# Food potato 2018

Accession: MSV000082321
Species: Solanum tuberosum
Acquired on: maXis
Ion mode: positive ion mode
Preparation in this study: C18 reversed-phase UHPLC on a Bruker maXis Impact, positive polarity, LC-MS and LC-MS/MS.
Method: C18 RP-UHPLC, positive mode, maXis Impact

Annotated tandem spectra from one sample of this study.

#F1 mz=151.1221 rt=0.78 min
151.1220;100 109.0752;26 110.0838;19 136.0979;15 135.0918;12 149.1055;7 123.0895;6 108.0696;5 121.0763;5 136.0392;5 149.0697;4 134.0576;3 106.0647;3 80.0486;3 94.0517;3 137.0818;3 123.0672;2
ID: C9H15N2+; most likely C9H14N2 as [M+H]+. No structure assigned. Confidence 0.91.
Fragment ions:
- 151.1220 precursor
- 123.0895 C7H11N2+
- 121.0763 C7H9N2+
- 109.0752 C6H9N2+
- 106.0647 C7H8N+
- 80.0486 C5H6N+

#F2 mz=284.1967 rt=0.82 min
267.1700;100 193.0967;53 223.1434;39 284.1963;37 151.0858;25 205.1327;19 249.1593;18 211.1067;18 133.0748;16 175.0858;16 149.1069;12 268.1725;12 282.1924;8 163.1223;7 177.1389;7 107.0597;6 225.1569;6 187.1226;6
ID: Tentative composition C14H26N3O3+. Confidence 0.77.
Fragment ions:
- 267.1700 C14H23N2O3+
- 249.1593 C14H21N2O2+
- 225.1569 C12H21N2O2+
- 223.1434 C12H19N2O2+
- 211.1067 C10H15N2O3+
- 205.1327 C12H17N2O+
- 187.1226 C12H15N2+
- 177.1389 C11H17N2+
- 163.1223 C10H15N2+
- 151.0858 C8H11N2O+
- 149.1069 C9H13N2+
- 133.0748 C8H9N2+
- 107.0597 C6H7N2+

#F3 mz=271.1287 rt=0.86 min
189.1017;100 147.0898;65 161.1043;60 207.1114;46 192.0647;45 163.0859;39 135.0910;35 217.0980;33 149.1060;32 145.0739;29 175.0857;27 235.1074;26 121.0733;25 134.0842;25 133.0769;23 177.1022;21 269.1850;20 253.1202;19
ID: C12H19N2O5+; most likely C12H18N2O5 as [M+H]+. No structure assigned. Confidence 0.95.
Fragment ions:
- 235.1074 C12H15N2O3+
- 217.0980 C12H13N2O2+
- 207.1114 C11H15N2O2+
- 192.0647 C10H10NO3+
- 189.1017 C11H13N2O+
- 177.1022 C10H13N2O+
- 175.0857 C10H11N2O+
- 163.0859 C9H11N2O+
- 149.1060 C9H13N2+
- 145.0739 C9H9N2+
- 133.0769 C8H9N2+

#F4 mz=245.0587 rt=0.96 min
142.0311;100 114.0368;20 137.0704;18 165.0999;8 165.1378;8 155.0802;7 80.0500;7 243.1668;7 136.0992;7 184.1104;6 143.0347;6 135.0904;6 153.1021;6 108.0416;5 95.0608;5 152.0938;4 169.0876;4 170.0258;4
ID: C9H13N2O4S+; most likely C9H12N2O4S as [M+H]+. No structure assigned. Class: Carboxylic acids and derivatives. Confidence 0.96.
Fragment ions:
- 165.0999 C9H13N2O+
- 155.0802 C7H11N2O2+
- 153.1021 C8H13N2O+
- 142.0311 C6H8NOS+
- 137.0704 C7H9N2O+
- 114.0368 C5H8NS+
- 95.0608 C5H7N2+
- 80.0500 C5H6N+

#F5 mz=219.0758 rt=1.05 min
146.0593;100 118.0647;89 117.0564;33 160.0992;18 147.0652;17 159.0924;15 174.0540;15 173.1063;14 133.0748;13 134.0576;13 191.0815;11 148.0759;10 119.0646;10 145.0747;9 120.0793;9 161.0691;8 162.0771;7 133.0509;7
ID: C11H11N2O3+; most likely C11H10N2O3 as [M+H]+. No structure assigned. Confidence 0.97.
Fragment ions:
- 191.0815 C10H11N2O2+
- 174.0540 C10H8NO2+
- 161.0691 C9H9N2O+
- 148.0759 C9H10NO+
- 146.0593 C9H8NO+
- 145.0747 C9H9N2+
- 133.0748 C8H9N2+
- 120.0793 C8H10N+
- 118.0647 C8H8N+

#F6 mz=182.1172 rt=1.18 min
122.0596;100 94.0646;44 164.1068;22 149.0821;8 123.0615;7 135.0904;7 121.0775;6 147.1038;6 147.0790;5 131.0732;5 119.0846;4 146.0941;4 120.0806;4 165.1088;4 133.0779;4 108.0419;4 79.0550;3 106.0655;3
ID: C10H16NO2+; most likely C10H15NO2 as [M+H]+. No structure assigned. Confidence 0.96.
Fragment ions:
- 164.1068 C10H14NO+
- 146.0941 C10H12N+
- 122.0596 C7H8NO+
- 120.0806 C8H10N+
- 119.0846 C9H11+
- 94.0646 C6H8N+

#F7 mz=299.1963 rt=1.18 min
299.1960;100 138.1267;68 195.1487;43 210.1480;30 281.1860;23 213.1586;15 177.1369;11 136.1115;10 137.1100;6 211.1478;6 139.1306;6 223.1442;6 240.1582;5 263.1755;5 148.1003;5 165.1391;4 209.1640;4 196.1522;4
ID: Tentative composition C15H27N2O4+. Confidence 0.78.
Fragment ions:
- 299.1960 precursor
- 281.1860 C15H25N2O3+
- 263.1755 C15H23N2O2+
- 240.1582 C13H22NO3+
- 223.1442 C12H19N2O2+
- 213.1586 C11H21N2O2+
- 210.1480 C12H20NO2+
- 209.1640 C12H21N2O+
- 195.1487 C11H19N2O+
- 177.1369 C11H17N2+
- 165.1391 C10H17N2+
- 138.1267 C9H16N+
- 136.1115 C9H14N+

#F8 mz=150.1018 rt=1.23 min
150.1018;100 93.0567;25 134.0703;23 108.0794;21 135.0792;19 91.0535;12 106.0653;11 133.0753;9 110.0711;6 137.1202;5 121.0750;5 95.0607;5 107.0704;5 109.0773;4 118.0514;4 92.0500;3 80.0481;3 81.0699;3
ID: The ion is C8H12N3+. Confidence 0.99.
Fragment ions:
- 150.1018 precursor
- 134.0703 C7H8N3+
- 133.0753 C8H9N2+
- 121.0750 C7H9N2+
- 110.0711 C5H8N3+
- 108.0794 C7H10N+
- 106.0653 C7H8N+
- 92.0500 C6H6N+
- 91.0535 C7H7+
- 81.0699 C6H9+
- 80.0481 C5H6N+

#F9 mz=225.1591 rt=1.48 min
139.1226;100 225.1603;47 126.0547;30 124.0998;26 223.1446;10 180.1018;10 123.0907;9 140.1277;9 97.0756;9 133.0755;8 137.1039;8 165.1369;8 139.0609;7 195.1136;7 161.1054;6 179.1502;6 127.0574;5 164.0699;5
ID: C12H21N2O2+; most likely C12H20N2O2 as [M+H]+. No structure assigned. Confidence 0.92.
Fragment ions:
- 225.1603 precursor
- 195.1136 C10H15N2O2+
- 180.1018 C10H14NO2+
- 165.1369 C10H17N2+
- 161.1054 C10H13N2+
- 139.1226 C8H15N2+
- 126.0547 C6H8NO2+
- 123.0907 C7H11N2+
- 97.0756 C5H9N2+

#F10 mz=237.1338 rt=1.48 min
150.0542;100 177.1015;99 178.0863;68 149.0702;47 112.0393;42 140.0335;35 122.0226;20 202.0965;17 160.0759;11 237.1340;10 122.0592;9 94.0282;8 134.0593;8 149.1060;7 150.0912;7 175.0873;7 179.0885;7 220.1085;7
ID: Precursor ion composition C11H17N4O2+; no structure assigned.
Fragment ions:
- 237.1340 precursor
- 220.1085 C11H14N3O2+
- 202.0965 C11H12N3O+
- 178.0863 C10H12NO2+
- 177.1015 C10H13N2O+
- 175.0873 C10H11N2O+
- 160.0759 C10H10NO+
- 150.0912 C9H12NO+
- 150.0542 C8H8NO2+
- 149.1060 C9H13N2+
- 149.0702 C8H9N2O+
- 134.0593 C8H8NO+
- 122.0592 C7H8NO+
- 122.0226 C6H4NO2+
- 112.0393 C5H6NO2+
- 94.0282 C5H4NO+

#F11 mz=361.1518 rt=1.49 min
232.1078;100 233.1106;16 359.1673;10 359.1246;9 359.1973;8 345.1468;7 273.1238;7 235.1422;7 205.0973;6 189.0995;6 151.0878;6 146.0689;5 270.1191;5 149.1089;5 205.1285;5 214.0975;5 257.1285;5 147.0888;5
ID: No confident match or formula.

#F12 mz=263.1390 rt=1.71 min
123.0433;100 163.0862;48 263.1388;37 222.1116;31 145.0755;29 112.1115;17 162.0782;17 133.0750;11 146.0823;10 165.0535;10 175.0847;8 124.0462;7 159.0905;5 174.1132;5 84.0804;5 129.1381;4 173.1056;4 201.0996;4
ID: Tentative composition C14H19N2O3+. Confidence 0.63.
Fragment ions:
- 263.1388 precursor
- 222.1116 C12H16NO3+
- 201.0996 C12H13N2O+
- 175.0847 C10H11N2O+
- 174.1132 C8H16NO3+
- 173.1056 C11H13N2+
- 165.0535 C9H9O3+
- 163.0862 C9H11N2O+
- 159.0905 C10H11N2+
- 145.0755 C9H9N2+
- 133.0750 C8H9N2+
- 123.0433 C7H7O2+
- 112.1115 C7H14N+
- 84.0804 C5H10N+

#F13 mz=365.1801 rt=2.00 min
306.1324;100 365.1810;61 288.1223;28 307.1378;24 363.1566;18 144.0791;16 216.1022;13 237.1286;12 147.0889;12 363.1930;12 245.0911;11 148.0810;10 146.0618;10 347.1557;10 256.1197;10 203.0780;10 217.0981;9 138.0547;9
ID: Not annotated.

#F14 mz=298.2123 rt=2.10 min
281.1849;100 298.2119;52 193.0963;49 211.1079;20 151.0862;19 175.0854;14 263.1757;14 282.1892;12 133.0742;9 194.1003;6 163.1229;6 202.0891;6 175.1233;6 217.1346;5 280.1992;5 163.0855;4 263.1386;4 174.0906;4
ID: The ion is C15H28N3O3+. Confidence 0.99.
Fragment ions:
- 298.2119 precursor
- 281.1849 C15H25N2O3+
- 280.1992 C15H26N3O2+
- 263.1757 C15H23N2O2+
- 217.1346 C13H17N2O+
- 211.1079 C10H15N2O3+
- 163.1229 C10H15N2+
- 163.0855 C9H11N2O+
- 151.0862 C8H11N2O+
- 133.0742 C8H9N2+

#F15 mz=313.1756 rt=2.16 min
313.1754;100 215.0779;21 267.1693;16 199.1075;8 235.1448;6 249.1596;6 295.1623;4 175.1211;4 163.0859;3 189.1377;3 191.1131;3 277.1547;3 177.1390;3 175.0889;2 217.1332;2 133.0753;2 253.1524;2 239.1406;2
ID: Tentative composition C15H25N2O5+. Confidence 0.60.
Fragment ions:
- 313.1754 precursor
- 295.1623 C15H23N2O4+
- 277.1547 C15H21N2O3+
- 267.1693 C14H23N2O3+
- 253.1524 C13H21N2O3+
- 249.1596 C14H21N2O2+
- 235.1448 C13H19N2O2+
- 217.1332 C13H17N2O+
- 199.1075 C9H15N2O3+
- 189.1377 C12H17N2+
- 177.1390 C11H17N2+
- 175.1211 C11H15N2+
- 163.0859 C9H11N2O+
- 133.0753 C8H9N2+

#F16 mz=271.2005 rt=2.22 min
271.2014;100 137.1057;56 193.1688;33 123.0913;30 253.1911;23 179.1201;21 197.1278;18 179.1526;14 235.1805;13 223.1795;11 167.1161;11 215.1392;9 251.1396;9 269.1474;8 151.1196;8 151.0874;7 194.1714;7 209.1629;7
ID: C14H27N2O3+; most likely C14H26N2O3 as [M+H]+. No structure assigned. Confidence 0.85.
Fragment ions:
- 271.2014 precursor
- 253.1911 C14H25N2O2+
- 235.1805 C14H23N2O+
- 223.1795 C13H23N2O+
- 215.1392 C10H19N2O3+
- 209.1629 C12H21N2O+
- 197.1278 C10H17N2O2+
- 193.1688 C12H21N2+
- 179.1526 C11H19N2+
- 167.1161 C9H15N2O+
- 137.1057 C8H13N2+
- 123.0913 C7H11N2+

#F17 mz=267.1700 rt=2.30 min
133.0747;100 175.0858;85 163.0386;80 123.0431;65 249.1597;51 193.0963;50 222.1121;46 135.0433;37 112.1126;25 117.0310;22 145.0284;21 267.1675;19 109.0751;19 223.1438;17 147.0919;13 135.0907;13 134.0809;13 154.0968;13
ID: The ion is best explained as C14H23N2O3+.
Fragment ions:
- 267.1675 precursor
- 249.1597 C14H21N2O2+
- 223.1438 C12H19N2O2+
- 222.1121 C12H16NO3+
- 193.0963 C10H13N2O2+
- 145.0284 C9H5O2+
- 135.0433 C8H7O2+
- 133.0747 C8H9N2+
- 123.0431 C7H7O2+
- 112.1126 C7H14N+
- 109.0751 C6H9N2+

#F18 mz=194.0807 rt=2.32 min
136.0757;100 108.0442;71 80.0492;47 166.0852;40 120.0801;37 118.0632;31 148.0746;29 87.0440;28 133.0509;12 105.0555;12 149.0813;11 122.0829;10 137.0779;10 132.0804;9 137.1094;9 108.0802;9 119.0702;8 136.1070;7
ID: The ion is C10H12NO3+. Confidence 0.99.
Fragment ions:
- 166.0852 C9H12NO2+
- 148.0746 C9H10NO+
- 136.0757 C8H10NO+
- 132.0804 C9H10N+
- 120.0801 C8H10N+
- 118.0632 C8H8N+
- 108.0802 C7H10N+
- 108.0442 C6H6NO+
- 105.0555 C4H9O3+
- 87.0440 C4H7O2+
- 80.0492 C5H6N+

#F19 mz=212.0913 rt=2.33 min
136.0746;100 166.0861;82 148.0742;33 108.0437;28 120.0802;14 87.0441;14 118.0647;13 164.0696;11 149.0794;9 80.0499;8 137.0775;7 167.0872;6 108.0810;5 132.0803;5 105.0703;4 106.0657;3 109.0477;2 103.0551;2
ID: C10H14NO4+; most likely C10H13NO4 as [M+H]+. No structure assigned. Confidence 0.96.
Fragment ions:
- 166.0861 C9H12NO2+
- 164.0696 C9H10NO2+
- 148.0742 C9H10NO+
- 136.0746 C8H10NO+
- 132.0803 C9H10N+
- 120.0802 C8H10N+
- 118.0647 C8H8N+
- 108.0810 C7H10N+
- 108.0437 C6H6NO+
- 87.0441 C4H7O2+
- 80.0499 C5H6N+
Structure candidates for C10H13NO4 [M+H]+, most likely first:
- 4-[2-formyl-5-(hydroxymethyl)pyrrol-1-yl]butanoic acid, O=Cc1ccc(CO)n1CCCC(=O)O: 0.33
- 2-[2-formyl-5-(hydroxymethyl)pyrrol-1-yl]butanoic acid, CCC(C(=O)O)n1c(C=O)ccc1CO: 0.04
- not listed: 0.63

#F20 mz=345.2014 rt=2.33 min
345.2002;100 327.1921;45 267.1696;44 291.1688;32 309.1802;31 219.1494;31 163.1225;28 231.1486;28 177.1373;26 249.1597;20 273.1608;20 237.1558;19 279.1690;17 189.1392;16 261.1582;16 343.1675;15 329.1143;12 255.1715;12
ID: C16H29N2O6+; most likely C16H28N2O6 as [M+H]+. No structure assigned. Class: Diazines. Confidence 0.97.
Fragment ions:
- 345.2002 precursor
- 327.1921 C16H27N2O5+
- 309.1802 C16H25N2O4+
- 291.1688 C16H23N2O3+
- 279.1690 C15H23N2O3+
- 273.1608 C16H21N2O2+
- 267.1696 C14H23N2O3+
- 261.1582 C15H21N2O2+
- 255.1715 C13H23N2O3+
- 249.1597 C14H21N2O2+
- 231.1486 C14H19N2O+
- 219.1494 C13H19N2O+
- 189.1392 C12H17N2+
- 177.1373 C11H17N2+
- 163.1225 C10H15N2+

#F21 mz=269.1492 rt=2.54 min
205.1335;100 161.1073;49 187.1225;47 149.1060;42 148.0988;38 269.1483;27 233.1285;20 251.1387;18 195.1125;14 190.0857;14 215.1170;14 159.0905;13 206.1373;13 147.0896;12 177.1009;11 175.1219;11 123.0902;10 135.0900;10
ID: C13H21N2O4+; most likely C13H20N2O4 as [M+H]+. No structure assigned. Confidence 0.97.
Fragment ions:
- 269.1483 precursor
- 251.1387 C13H19N2O3+
- 233.1285 C13H17N2O2+
- 215.1170 C13H15N2O+
- 205.1335 C12H17N2O+
- 195.1125 C10H15N2O2+
- 190.0857 C11H12NO2+
- 187.1225 C12H15N2+
- 177.1009 C10H13N2O+
- 175.1219 C11H15N2+
- 161.1073 C10H13N2+
- 159.0905 C10H11N2+
- 149.1060 C9H13N2+
- 123.0902 C7H11N2+

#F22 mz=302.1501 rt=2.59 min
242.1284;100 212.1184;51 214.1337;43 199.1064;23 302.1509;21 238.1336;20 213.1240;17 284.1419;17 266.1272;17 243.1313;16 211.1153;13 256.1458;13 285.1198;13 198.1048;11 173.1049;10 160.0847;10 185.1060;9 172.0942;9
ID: C16H20N3O3+; most likely C16H19N3O3 as [M+H]+. No structure assigned. Confidence 0.84.
Fragment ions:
- 302.1509 precursor
- 285.1198 C16H17N2O3+
- 266.1272 C16H16N3O+
- 242.1284 C14H16N3O+
- 238.1336 C15H16N3+
- 214.1337 C13H16N3+
- 199.1064 C9H15N2O3+
- 185.1060 C12H13N2+
- 173.1049 C11H13N2+
- 172.0942 C8H14NO3+
- 160.0847 C9H10N3+

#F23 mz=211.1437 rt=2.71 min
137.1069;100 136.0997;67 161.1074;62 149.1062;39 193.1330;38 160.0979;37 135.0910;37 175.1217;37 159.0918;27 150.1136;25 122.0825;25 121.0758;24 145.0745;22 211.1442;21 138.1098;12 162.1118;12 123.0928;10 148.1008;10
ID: C11H19N2O2+; most likely C11H18N2O2 as [M+H]+. No structure assigned. Class: Diazines. Confidence 0.99.
Fragment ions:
- 211.1442 precursor
- 193.1330 C11H17N2O+
- 175.1217 C11H15N2+
- 161.1074 C10H13N2+
- 159.0918 C10H11N2+
- 149.1062 C9H13N2+
- 145.0745 C9H9N2+
- 137.1069 C8H13N2+
- 121.0758 C7H9N2+

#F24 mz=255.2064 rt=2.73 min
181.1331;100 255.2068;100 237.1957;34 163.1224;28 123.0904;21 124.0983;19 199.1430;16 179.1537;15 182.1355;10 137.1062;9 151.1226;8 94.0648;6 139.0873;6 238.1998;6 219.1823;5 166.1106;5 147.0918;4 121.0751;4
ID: The ion is C14H27N2O2+. Confidence 0.93.
Fragment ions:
- 255.2068 precursor
- 237.1957 C14H25N2O+
- 219.1823 C14H23N2+
- 199.1430 C10H19N2O2+
- 181.1331 C10H17N2O+
- 179.1537 C11H19N2+
- 151.1226 C9H15N2+
- 139.0873 C7H11N2O+
- 137.1062 C8H13N2+
- 123.0904 C7H11N2+
- 94.0648 C6H8N+

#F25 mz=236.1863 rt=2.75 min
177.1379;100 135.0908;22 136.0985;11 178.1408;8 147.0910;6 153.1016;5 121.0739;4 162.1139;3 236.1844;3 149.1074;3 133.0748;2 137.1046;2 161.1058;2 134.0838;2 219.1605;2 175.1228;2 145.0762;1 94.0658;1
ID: The ion is C12H22N5+. Confidence 1.00.
Fragment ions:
- 236.1844 precursor
- 177.1379 C11H17N2+
- 121.0739 C7H9N2+

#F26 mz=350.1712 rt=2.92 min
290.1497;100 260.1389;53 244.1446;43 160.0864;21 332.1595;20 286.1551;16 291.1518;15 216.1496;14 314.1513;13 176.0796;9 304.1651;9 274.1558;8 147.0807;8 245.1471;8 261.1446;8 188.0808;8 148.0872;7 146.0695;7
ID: C17H24N3O5+; most likely C17H23N3O5 as [M+H]+. No structure assigned. Confidence 0.95.
Fragment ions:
- 332.1595 C17H22N3O4+
- 314.1513 C17H20N3O3+
- 304.1651 C16H22N3O3+
- 290.1497 C15H20N3O3+
- 286.1551 C16H20N3O2+
- 274.1558 C15H20N3O2+
- 260.1389 C14H18N3O2+
- 188.0808 C10H10N3O+
- 176.0796 C9H10N3O+
- 160.0864 C9H10N3+
- 146.0695 C8H8N3+

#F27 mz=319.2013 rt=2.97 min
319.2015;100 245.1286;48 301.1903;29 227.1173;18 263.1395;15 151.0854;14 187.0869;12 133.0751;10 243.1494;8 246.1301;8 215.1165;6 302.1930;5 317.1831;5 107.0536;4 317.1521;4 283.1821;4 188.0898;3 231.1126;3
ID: C18H27N2O3+; most likely C18H26N2O3 as [M+H]+. No structure assigned. Confidence 0.94.
Fragment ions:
- 319.2015 precursor
- 301.1903 C18H25N2O2+
- 263.1395 C14H19N2O3+
- 245.1286 C14H17N2O2+
- 243.1494 C15H19N2O+
- 231.1126 C13H15N2O2+
- 215.1165 C13H15N2O+
- 187.0869 C11H11N2O+
- 151.0854 C8H11N2O+
- 133.0751 C8H9N2+

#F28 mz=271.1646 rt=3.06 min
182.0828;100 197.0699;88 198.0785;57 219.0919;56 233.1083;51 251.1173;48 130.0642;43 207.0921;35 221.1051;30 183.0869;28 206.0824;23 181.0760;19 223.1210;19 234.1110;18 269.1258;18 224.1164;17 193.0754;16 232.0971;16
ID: Not annotated.

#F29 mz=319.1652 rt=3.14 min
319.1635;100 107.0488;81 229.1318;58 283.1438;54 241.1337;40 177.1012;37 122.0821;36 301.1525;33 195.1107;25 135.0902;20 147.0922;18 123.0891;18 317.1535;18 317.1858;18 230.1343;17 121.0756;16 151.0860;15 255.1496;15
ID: C17H23N2O4+; most likely C17H22N2O4 as [M+H]+. No structure assigned. Confidence 0.95.
Fragment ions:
- 319.1635 precursor
- 301.1525 C17H21N2O3+
- 283.1438 C17H19N2O2+
- 255.1496 C16H19N2O+
- 241.1337 C15H17N2O+
- 229.1318 C14H17N2O+
- 195.1107 C10H15N2O2+
- 177.1012 C10H13N2O+
- 151.0860 C8H11N2O+
- 122.0821 C4H12NO3+
- 121.0756 C7H9N2+
- 107.0488 C7H7O+
